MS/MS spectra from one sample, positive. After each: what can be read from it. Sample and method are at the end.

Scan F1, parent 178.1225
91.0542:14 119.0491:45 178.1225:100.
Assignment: Composition C11H16NO+; not identified further. Retention time: 15.3 min.
Fragment ions: 178.1225 = C11H16NO+ (precursor) | 119.0491 = C8H7O+ | 91.0542 = C7H7+

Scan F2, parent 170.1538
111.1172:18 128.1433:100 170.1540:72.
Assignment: Likely formula C10H19NO ([M+H]+, ion C10H20NO+). Retention time: 15.3 min.
Fragment ions: 170.1540 = C10H20NO+ (precursor) | 128.1433 = C8H18N+ | 111.1172 = C8H15+

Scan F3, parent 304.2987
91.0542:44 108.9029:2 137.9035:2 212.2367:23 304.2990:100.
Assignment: Composition C21H38N+; not identified further. Likely class: Benzene and substituted derivatives. Retention time: 15.2 min.
Fragment ions: 304.2990 = C21H38N+ (precursor) | 212.2367 = C14H30N+ | 91.0542 = C7H7+

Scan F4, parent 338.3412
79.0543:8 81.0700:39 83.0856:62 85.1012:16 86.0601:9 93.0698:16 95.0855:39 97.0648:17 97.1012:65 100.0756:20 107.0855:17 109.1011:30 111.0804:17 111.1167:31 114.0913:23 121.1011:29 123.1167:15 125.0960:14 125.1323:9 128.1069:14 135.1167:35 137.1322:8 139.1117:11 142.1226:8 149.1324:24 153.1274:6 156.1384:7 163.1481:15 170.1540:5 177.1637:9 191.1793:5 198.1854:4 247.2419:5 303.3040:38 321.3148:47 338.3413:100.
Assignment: Composition C22H44NO+; not identified further. Likely class: Fatty Acyls. Possibly formed in the source. Retention time: 15.2 min.
Fragment ions: 338.3413 = C22H44NO+ (precursor) | 321.3148 = C22H41O+ | 303.3040 = C22H39+ | 198.1854 = C12H24NO+ | 177.1637 = C13H21+ | 170.1540 = C10H20NO+ | 163.1481 = C12H19+ | 156.1384 = C9H18NO+ | 153.1274 = C10H17O+ | 149.1324 = C11H17+ | 142.1226 = C8H16NO+ | 139.1117 = C9H15O+ | 137.1322 = C10H17+ | 135.1167 = C10H15+ | 128.1069 = C7H14NO+ | 125.1323 = C9H17+ | 125.0960 = C8H13O+ | 123.1167 = C9H15+ | 121.1011 = C9H13+ | 114.0913 = C6H12NO+ | 111.1167 = C8H15+ | 111.0804 = C7H11O+ | 109.1011 = C8H13+ | 107.0855 = C8H11+ | 100.0756 = C5H10NO+ | 97.1012 = C7H13+ | 97.0648 = C6H9O+ | 95.0855 = C7H11+ | 93.0698 = C7H9+ | 86.0601 = C4H8NO+ | 85.1012 = C6H13+ | 83.0856 = C6H11+ | 81.0700 = C6H9+ | 79.0543 = C6H7+

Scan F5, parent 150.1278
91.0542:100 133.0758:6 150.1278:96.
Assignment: Composition C10H16N+; not identified further. Likely class: Benzene and substituted derivatives. Retention time: 15.2 min.
Fragment ions: 150.1278 = C10H16N+ (precursor) | 91.0542 = C7H7+
